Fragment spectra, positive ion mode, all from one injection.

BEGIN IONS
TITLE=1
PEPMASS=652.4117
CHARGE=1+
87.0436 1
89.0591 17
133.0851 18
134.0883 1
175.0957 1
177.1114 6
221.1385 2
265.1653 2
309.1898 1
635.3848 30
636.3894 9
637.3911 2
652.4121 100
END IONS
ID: [M+NH4]+ of C28H58O15. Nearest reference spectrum HO-PEG14-OH, C(COCCOCCOCCOCCOCCOCCOCCO)OCCOCCOCCOCCOCCOCCO; the fit is partial, so an isomer is as likely. Retention 3.3 min.
Peak assignments: 87.0436 C4H7O2+; 89.0591 C4H9O2+; 133.0851 C6H13O3+; 175.0957 C8H15O4+; 177.1114 C8H17O4+; 221.1385 C10H21O5+; 635.3848 C28H59O15+ (NH3 lost); 652.4121 precursor

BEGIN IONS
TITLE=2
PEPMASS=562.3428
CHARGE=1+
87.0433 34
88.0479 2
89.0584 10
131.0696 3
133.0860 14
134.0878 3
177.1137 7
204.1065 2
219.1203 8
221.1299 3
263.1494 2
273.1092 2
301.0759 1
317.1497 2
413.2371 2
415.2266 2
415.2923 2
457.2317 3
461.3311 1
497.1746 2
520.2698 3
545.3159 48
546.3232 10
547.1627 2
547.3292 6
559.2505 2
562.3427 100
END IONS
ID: Ion C24H52NO13+, likely [M+NH4]+ of C24H48O13; structure open. Likely class: Organooxygen compounds. Estimated probability 0.96. Retention 3.4 min.
Peak assignments: 87.0433 C4H7O2+; 131.0696 C6H11O3+; 133.0860 C6H13O3+; 177.1137 C11H15NO+•; 545.3159 C24H49O13+ (NH3 lost); 562.3427 precursor
Structure candidates for C24H48O13 [M+NH4]+, most likely first: CC(=O)OCCOCCOCCOCCOCCOCCOCCOCCOCCOCCOCCO (in silico) (0.21); not listed (0.79)

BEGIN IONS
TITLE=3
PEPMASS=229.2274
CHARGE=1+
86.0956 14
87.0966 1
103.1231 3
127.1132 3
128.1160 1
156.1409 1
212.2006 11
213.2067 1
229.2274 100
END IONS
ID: C13H28N2O, [M+H]+, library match (level 2). SMILES CCCCCCCC(=O)NCCCCCN. Retention 3.6 min.
Peak assignments: 86.0956 C5H12N+ (*CCCCCN); 103.1231 C5H15N2+ (*NCCCCCN); 212.2006 C13H26NO+ (NH3 lost); 229.2274 precursor

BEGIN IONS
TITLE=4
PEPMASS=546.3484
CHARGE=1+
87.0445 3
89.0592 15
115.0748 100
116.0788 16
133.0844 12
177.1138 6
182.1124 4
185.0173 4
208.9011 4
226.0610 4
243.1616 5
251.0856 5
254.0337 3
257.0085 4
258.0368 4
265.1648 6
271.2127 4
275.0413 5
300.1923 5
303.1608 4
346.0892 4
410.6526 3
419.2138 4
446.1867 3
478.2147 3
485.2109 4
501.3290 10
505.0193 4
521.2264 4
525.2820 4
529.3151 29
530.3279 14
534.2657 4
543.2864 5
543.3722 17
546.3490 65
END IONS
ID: Composition C24H52NO12+; not identified further. Estimated probability 0.96. Retention 3.9 min.
Peak assignments: 89.0592 C4H9O2+; 115.0748 C6H11O2+; 265.1648 C12H25O6+; 546.3490 precursor

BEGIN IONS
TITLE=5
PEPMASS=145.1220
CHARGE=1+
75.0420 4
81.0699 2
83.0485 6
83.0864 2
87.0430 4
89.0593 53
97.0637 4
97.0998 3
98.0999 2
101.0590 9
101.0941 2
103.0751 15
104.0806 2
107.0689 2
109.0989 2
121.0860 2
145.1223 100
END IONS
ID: Ion C8H17O2+, likely [M+H]+ of C8H16O2; structure open. Likely class: Fatty Acyls. Estimated probability 0.96. Retention 4.8 min.
Peak assignments: 83.0485 C5H7O+ (C3H10O lost); 87.0430 C4H7O2+ (C4H10 lost); 97.0637 C6H9O+ (C2H8O lost); 101.0590 C5H9O2+ (C3H8 lost); 103.0751 C5H11O2+ (C3H6 lost); 145.1223 precursor
Structure candidates for C8H16O2 [M+H]+, most likely first: octanoate, CCCCCCCC(=O)O (0.23); 6-Methylheptanoic acid, CC(C)CCCCC(=O)O (0.05); Methyl heptanoate, CCCCCCC(=O)OC (0.04); not listed (0.68)

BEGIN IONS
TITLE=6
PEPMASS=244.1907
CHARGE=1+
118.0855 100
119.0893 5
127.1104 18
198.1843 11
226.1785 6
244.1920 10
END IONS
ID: Ion C13H26NO3+, likely [M+H]+ of C13H25NO3; structure open. Likely class: Carboxylic acids and derivatives. Estimated probability 0.99. Retention 4.8 min.
Peak assignments: 118.0855 C5H12NO2+; 127.1104 C8H15O+; 198.1843 C12H24NO+ (CH2O2 lost); 244.1920 precursor
Structure candidates for C13H25NO3 [M+H]+, most likely first: 2-(octanoylamino)pentanoic acid, CCCCCCCC(=O)NC(CCC)C(=O)O (0.41); Val-C8:0, CCCCCCCC(=O)NC(C(=O)O)C(C)C (0.21); not listed (0.38)

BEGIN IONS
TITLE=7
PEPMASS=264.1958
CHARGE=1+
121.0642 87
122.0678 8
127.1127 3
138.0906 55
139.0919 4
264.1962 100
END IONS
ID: [M+H]+ of C16H25NO2; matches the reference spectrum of CCCCCCCC(=O)NCCc1ccc(O)cc1. Retention 4.9 min.
Peak assignments: 121.0642 C8H9O+; 138.0906 C8H12NO+; 264.1962 precursor

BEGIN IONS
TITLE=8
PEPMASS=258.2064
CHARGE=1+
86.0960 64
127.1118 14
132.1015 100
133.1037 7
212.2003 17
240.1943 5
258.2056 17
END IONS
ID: Ion C14H28NO3+, likely [M+H]+ of C14H27NO3; structure open. Likely class: Carboxylic acids and derivatives. Estimated probability 1.00. Retention 5.1 min.
Peak assignments: 86.0960 C5H12N+; 127.1118 C8H15O+; 132.1015 C6H14NO2+; 212.2003 C13H26NO+ (CH2O2 lost); 240.1943 C14H26NO2+ (H2O lost); 258.2056 precursor
Structure candidates for C14H27NO3 [M+H]+, most likely first: Leu-C8:0, CCCCCCCC(=O)NC(CC(C)C)C(=O)O (0.14); 3-methyl-2-(octanoylamino)pentanoic acid, CCCCCCCC(=O)NC(C(=O)O)C(C)CC (in silico) (0.06); not listed (0.80)

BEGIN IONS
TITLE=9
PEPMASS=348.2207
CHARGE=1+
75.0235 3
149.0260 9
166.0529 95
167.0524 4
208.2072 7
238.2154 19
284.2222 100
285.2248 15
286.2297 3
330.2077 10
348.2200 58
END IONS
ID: Ion C17H34NO4S+, likely [M+H]+ of C17H33NO4S; structure open. Likely class: Carboxylic acids and derivatives. Estimated probability 0.98. Retention 5.1 min.
Peak assignments: 149.0260 C5H9O3S+; 166.0529 C5H12NO3S+; 167.0524 C9H11OS+; 238.2154 C15H28NO+; 284.2222 C16H30NO3+ (CH4OS lost); 348.2200 precursor
Structure candidates for C17H33NO4S [M+H]+, most likely first: 2-(dodecanoylamino)-4-methylsulfinylbutanoic acid, CCCCCCCCCCCC(=O)NC(CCS(C)=O)C(=O)O (in silico) (0.15); not listed (0.85)

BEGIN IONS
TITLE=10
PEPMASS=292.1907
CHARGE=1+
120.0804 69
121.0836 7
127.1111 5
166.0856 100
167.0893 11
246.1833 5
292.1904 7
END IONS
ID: C17H25NO3, seen as [M+H]+. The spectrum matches Phe-C8:0, CCCCCCCC(=O)NC(Cc1ccccc1)C(=O)O (MSI level 2). Retention 5.2 min.
Peak assignments: 120.0804 C8H10N+ phenylalanine immonium; 127.1111 C8H15O+ (*C(=O)CCCCCCC); 166.0856 C9H12NO2+ (*NC(Cc1ccccc1)C(=O)O); 292.1904 precursor

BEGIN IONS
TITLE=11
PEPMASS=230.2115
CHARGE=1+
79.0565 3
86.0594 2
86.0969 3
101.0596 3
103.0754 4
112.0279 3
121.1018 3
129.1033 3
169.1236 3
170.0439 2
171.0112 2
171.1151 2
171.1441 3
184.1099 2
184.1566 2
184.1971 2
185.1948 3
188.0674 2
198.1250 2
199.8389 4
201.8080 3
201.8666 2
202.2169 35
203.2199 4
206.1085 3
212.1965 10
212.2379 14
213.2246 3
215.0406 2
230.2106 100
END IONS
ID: Composition C13H28NO2+; not identified further. Estimated probability 0.95. Retention 5.3 min.
Peak assignments: 86.0594 C4H8NO+; 86.0969 C5H12N+; 101.0596 C5H9O2+; 103.0754 C5H11O2+; 121.1018 C9H13+; 202.2169 C12H28NO+ (CO lost); 230.2106 precursor

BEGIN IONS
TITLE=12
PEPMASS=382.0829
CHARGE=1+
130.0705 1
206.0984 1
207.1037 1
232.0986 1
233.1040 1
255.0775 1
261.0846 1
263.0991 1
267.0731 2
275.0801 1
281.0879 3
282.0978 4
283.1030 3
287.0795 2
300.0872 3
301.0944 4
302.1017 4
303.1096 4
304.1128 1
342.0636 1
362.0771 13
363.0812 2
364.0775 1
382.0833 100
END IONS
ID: [M+H]+, C17H14F3N3O2S, Cc1ccc(-c2cc(C(F)(F)F)nn2-c2ccc(S(N)(=O)=O)cc2)cc1, celecoxib [level 2]. (Azoles). Retention 5.6 min.
Peak assignments: 267.0731 C13H10F3N2O+; 283.1030 C17H13F2N2+ (H2FNO2S lost); 301.0944 C17H12F3N2+ (*c1ccc(-n2nc(C(F)(F)F)cc2-c2ccc(C)cc2)cc1); 302.1017 C17H13F3N2+•; 303.1096 C17H14F3N2+ (*c1ccc(-n2nc(C(F)(F)F)cc2-c2ccc(C)cc2)cc1); 362.0771 C17H14F2N3O2S+ (HF lost); 382.0833 precursor

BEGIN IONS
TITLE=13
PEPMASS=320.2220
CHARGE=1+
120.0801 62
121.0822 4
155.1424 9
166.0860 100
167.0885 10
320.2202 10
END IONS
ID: [M+H]+ of Phe-C10:0 (C19H29NO3); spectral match. CCCCCCCCCC(=O)NC(Cc1ccccc1)C(=O)O. Retention 5.8 min.
Peak assignments: 120.0801 C8H10N+ phenylalanine immonium; 155.1424 C10H19O+ (*C(=O)CCCCCCCCC); 166.0860 C9H12NO2+ (*NC(Cc1ccccc1)C(=O)O); 320.2202 precursor

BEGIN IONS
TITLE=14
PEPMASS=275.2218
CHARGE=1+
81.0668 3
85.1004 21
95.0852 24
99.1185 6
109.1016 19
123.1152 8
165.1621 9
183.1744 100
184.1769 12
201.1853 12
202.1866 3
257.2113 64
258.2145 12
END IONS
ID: Lipid MG 12:0 (C15H30O4, [M+H]+); chains and positions are not fixed. Estimated probability 0.91. Retention 5.9 min.
Peak assignments: 85.1004 C6H13+; 95.0852 C7H11+; 109.1016 C8H13+; 183.1744 C12H23O+ (C3H8O3 lost); 201.1853 C12H25O2+ (C3H6O2 lost); 257.2113 C15H29O3+ (H2O lost)

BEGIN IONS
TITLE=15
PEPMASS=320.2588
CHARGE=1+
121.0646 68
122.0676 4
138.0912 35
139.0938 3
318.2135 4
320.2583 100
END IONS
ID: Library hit: c1cc(O)ccc1CCNC(=O)CCCCCCCCCCC; C20H33NO2; [M+H]+. The spectrum does not place double bonds or branches. Retention 6.2 min.
Peak assignments: 121.0646 C8H9O+; 138.0912 C8H12NO+

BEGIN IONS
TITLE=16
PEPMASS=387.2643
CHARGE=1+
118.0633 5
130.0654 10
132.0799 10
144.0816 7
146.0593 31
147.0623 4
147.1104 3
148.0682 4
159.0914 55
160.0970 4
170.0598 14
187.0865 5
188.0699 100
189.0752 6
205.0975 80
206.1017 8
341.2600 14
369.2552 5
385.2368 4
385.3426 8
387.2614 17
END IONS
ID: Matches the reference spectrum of N-Lauroyl Tryptophan. Formula C23H34N2O3, ion [M+H]+, structure CCCCCCCCCCCC(=O)NC(Cc1c[nH]c2ccccc12)C(=O)O. Branching and double-bond position are not determined by this spectrum. Class: Carboxylic acids and derivatives. Retention 6.3 min.
Peak assignments: 130.0654 C9H8N+; 132.0799 C9H10N+; 146.0593 C9H8NO+; 159.0914 C10H11N2+; 170.0598 C11H8NO+; 187.0865 C11H11N2O+; 188.0699 C11H10NO2+; 205.0975 C11H13N2O2+; 387.2614 precursor

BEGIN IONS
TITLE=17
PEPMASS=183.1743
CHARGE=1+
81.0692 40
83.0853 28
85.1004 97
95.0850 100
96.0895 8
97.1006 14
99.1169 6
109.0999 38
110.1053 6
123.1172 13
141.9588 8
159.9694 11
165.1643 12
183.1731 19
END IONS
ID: Composition C12H23O+; not identified further. Estimated probability 1.00. Retention 6.4 min.
Peak assignments: 81.0692 C6H9+; 83.0853 C6H11+; 85.1004 C6H13+ (C6H10O lost); 95.0850 C7H11+ (C5H12O lost); 97.1006 C7H13+ (C5H10O lost); 99.1169 C7H15+ (C5H8O lost); 109.0999 C8H13+ (C4H10O lost); 123.1172 C9H15+ (C3H8O lost); 165.1643 C12H21+ (H2O lost); 183.1731 precursor

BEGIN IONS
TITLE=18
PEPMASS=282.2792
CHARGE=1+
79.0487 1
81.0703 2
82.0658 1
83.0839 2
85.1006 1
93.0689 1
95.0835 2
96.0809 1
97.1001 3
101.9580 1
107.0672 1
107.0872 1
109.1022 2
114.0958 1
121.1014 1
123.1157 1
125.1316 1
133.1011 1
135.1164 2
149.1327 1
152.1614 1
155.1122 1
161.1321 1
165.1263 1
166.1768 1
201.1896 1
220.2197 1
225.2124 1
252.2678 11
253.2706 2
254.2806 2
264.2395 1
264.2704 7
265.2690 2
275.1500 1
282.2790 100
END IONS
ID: Composition C18H36NO+; not identified further. Estimated probability 1.00. Retention 6.4 min.
Peak assignments: 81.0703 C6H9+; 82.0658 C5H8N+; 85.1006 C6H13+; 93.0689 C7H9+; 96.0809 C6H10N+; 97.1001 C7H13+; 121.1014 C9H13+; 123.1157 C9H15+; 125.1316 C9H17+; 133.1011 C10H13+; 135.1164 C10H15+; 149.1327 C11H17+; 252.2678 C17H34N+ (CH2O lost); 282.2790 precursor

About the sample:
Sample origin: Homo sapiens
Instrument: maXis
Study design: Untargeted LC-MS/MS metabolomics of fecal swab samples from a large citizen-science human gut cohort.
Clinical group: unhealthy (not otherwise specified)
Extract: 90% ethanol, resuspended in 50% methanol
Material: feces
Data set: AmericanGut3K dataset
Tags: Fecal
